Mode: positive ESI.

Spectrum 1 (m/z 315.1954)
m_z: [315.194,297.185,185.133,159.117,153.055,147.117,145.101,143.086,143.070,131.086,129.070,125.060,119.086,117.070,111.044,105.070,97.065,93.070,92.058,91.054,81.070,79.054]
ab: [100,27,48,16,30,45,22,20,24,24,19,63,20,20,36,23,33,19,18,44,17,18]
assignment: ["precursor","C20H25O2+ loss of H2O","C14H17+","C12H15+","C8H9O3+","C11H15+","C11H13+","C11H11+","C7H11O3+","C10H11+","C10H9+","C7H9O2+","C9H11+","C9H9+","C6H7O2+","C8H9+","C6H9O+","C7H9+",null,"C7H7+","C6H9+","C6H7+"]
Assignment: Composition C20H27O3+; not identified further. (p = 1.00). Retention 10.5 min.

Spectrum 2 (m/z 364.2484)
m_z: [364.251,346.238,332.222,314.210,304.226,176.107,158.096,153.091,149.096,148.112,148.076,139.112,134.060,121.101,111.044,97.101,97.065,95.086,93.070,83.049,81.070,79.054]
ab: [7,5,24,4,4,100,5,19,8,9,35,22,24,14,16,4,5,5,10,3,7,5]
assignment: ["precursor","C21H32NO3+ loss of H2O","C20H30NO3+ loss of CH4O",null,null,"C11H14NO+","C11H12N+","C9H13O2+","C10H13O+","C10H14N+","C9H10NO+","C9H15O+","C8H8NO+","C9H13+","C6H7O2+","C7H13+","C6H9O+","C7H11+","C7H9+",null,"C6H9+","C6H7+"]
Assignment: Composition C21H34NO4+; not identified further. (p = 1.00). Retention 10.6 min.

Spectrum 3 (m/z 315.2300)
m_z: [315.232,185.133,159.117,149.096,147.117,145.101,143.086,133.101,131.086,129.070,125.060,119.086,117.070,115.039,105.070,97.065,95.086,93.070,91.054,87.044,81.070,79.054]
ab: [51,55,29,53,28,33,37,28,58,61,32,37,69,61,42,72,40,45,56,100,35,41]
assignment: ["precursor",null,"C12H15+","C10H13O+","C11H15+","C11H13+","C11H11+","C10H13+","C10H11+","C10H9+","C7H9O2+","C9H11+","C9H9+",null,"C8H9+","C6H9O+","C7H11+","C7H9+","C7H7+","C4H7O2+","C6H9+","C6H7+"]
Assignment: Tentative composition C19H32NaO2+. (p = 0.63). Retention 10.4 min.

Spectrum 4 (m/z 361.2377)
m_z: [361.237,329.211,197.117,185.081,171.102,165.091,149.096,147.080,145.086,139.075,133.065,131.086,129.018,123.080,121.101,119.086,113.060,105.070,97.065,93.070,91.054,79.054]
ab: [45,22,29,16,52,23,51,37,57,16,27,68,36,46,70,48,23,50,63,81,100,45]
assignment: ["precursor","C21H29O3+ loss of CH4O","C11H17O3+","C9H13O4+","C9H15O3+","C10H13O2+","C10H13O+","C10H11O+","C7H13O3+","C8H11O2+","C9H9O+","C10H11+","C5H5O4+","C8H11O+","C9H13+","C9H11+","C6H9O2+","C8H9+","C6H9O+","C7H9+","C7H7+","C6H7+"]
Assignment: Composition C22H33O4+; not identified further. (p = 1.00). Retention 10.5 min.

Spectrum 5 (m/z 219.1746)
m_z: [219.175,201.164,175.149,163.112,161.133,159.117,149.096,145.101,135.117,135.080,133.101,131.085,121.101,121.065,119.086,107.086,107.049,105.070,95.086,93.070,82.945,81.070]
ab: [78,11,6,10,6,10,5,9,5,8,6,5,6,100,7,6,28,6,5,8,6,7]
assignment: ["precursor","C15H21+ loss of H2O","C13H19+ loss of C2H4O","C11H15O+ loss of C4H8","C12H17+ loss of C3H6O","C12H15+ loss of C3H8O","C10H13O+ loss of C5H10","C11H13+ loss of C4H10O","C10H15+ loss of C5H8O","C9H11O+ loss of C6H12","C10H13+ loss of C5H10O","C10H11+ loss of C5H12O","C9H13+ loss of C6H10O","C8H9O+ loss of C7H14","C9H11+","C8H11+","C7H7O+","C8H9+","C7H11+","C7H9+",null,"C6H9+"]
Assignment: Composition C15H23O+; not identified further. (p = 1.00). Retention 10.5 min.

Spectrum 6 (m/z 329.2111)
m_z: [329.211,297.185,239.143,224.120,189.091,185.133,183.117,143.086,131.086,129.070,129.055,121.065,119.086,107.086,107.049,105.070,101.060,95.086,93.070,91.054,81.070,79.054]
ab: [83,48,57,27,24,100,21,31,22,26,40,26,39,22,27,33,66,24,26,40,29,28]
assignment: ["precursor","C20H25O2+ loss of CH4O","C17H19O+ loss of C4H10O2","C16H16O+•","C12H13O2+","C14H17+","C14H15+","C11H11+","C10H11+","C10H9+","C6H9O3+","C8H9O+","C9H11+","C8H11+","C7H7O+","C8H9+","C5H9O2+","C7H11+","C7H9+","C7H7+","C6H9+","C6H7+"]
Assignment: Composition C21H29O3+; not identified further. (p = 1.00) Possibly an in-source product of scan 4. Retention 10.5 min.

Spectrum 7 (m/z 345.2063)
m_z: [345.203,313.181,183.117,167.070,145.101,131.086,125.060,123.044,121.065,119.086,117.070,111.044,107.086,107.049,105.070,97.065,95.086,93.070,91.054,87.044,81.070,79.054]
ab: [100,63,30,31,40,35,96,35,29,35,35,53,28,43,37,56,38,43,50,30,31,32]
assignment: ["precursor","C20H25O3+ loss of CH4O","C14H15+","C9H11O3+","C11H13+","C10H11+","C7H9O2+","C7H7O2+","C8H9O+","C9H11+","C9H9+","C6H7O2+","C8H11+","C7H7O+","C8H9+","C6H9O+","C7H11+","C7H9+","C7H7+","C4H7O2+","C6H9+","C6H7+"]
Assignment: Ion C21H29O4+, likely [M+H]+ of C21H28O4; structure open. (p = 0.83). Retention 10.4 min.

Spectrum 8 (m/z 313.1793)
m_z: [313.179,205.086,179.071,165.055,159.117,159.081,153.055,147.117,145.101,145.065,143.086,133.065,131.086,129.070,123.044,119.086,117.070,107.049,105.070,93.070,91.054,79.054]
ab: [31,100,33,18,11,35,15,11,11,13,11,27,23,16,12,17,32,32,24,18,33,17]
assignment: ["precursor","C12H13O3+","C10H11O3+","C9H9O3+","C12H15+","C11H11O+","C8H9O3+","C11H15+","C11H13+","C10H9O+","C11H11+","C9H9O+","C10H11+","C10H9+","C7H7O2+","C9H11+","C9H9+","C7H7O+","C8H9+","C7H9+","C7H7+","C6H7+"]
Assignment: Tentative composition C20H25O3+. (p = 0.86). Retention 10.6 min.

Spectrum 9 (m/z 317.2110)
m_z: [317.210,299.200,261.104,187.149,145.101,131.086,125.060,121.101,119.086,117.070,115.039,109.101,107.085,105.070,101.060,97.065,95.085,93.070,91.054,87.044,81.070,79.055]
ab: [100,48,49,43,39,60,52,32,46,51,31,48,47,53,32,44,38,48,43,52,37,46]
assignment: ["precursor","C20H27O2+ loss of H2O",null,"C14H19+","C11H13+","C10H11+","C7H9O2+","C9H13+","C9H11+","C9H9+","C5H7O3+","C8H13+","C8H11+","C8H9+","C5H9O2+","C6H9O+","C7H11+","C7H9+","C7H7+","C4H7O2+","C6H9+","C6H7+"]
Assignment: Composition C20H29O3+; not identified further. (p = 1.00). Retention 10.5 min.

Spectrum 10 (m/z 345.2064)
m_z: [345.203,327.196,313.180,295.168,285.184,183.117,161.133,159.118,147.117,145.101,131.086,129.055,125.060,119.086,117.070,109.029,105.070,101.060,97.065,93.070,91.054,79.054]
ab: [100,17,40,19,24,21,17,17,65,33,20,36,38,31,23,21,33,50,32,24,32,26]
assignment: ["precursor","C21H27O3+ loss of H2O","C20H25O3+ loss of CH4O","C20H23O2+ loss of CH6O2","C19H25O2+ loss of C2H4O2","C14H15+","C12H17+","C12H15+","C11H15+","C11H13+","C10H11+","C6H9O3+","C7H9O2+","C9H11+","C9H9+","C6H5O2+","C8H9+","C5H9O2+","C6H9O+","C7H9+","C7H7+","C6H7+"]
Assignment: Composition C21H29O4+; not identified further. (p = 1.00). Retention 10.6 min.

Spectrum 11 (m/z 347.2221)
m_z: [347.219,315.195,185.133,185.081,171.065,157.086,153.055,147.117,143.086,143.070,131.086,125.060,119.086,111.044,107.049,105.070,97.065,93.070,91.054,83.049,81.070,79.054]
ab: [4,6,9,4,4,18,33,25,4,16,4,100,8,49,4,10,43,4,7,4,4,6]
assignment: ["precursor","C20H27O3+ loss of CH4O","C14H17+","C9H13O4+",null,"C8H13O3+","C8H9O3+","C11H15+","C11H11+","C7H11O3+",null,"C7H9O2+","C9H11+","C6H7O2+",null,"C8H9+","C6H9O+","C7H9+","C7H7+",null,null,"C6H7+"]
Assignment: Ion C21H31O4+, likely [M+H]+ of C21H30O4; structure open. (p = 0.78). Retention 10.5 min.

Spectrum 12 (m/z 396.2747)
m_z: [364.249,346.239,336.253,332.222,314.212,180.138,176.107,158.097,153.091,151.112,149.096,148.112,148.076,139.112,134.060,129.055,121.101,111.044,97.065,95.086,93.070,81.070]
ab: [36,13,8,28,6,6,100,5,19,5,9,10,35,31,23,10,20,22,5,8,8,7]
assignment: ["C21H34NO4+ loss of CH4O",null,"C20H34NO3+ loss of C2H4O2","C20H30NO3+ loss of C2H8O2","C20H28NO2+ loss of C2H10O3","C11H18NO+","C11H14NO+","C11H12N+","C9H13O2+","C10H15O+","C10H13O+","C10H14N+","C9H10NO+","C9H15O+","C8H8NO+","C6H9O3+","C9H13+","C6H7O2+","C6H9O+","C7H11+","C7H9+","C6H9+"]
Assignment: Ion C22H38NO5+, likely [M+H]+ of C22H37NO5; structure open. (p = 0.85). Retention 10.4 min.

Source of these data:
Source: Pseudo-nitzschia hasleana
MS platform: Q-Exactive
Study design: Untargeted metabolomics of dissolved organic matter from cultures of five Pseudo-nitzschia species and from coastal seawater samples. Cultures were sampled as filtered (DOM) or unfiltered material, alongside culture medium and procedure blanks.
Run details: material: culture dissolved organic matter; extract: filtered (DOM)
Data set: Pseudonitzschia Metabolomes
Keywords: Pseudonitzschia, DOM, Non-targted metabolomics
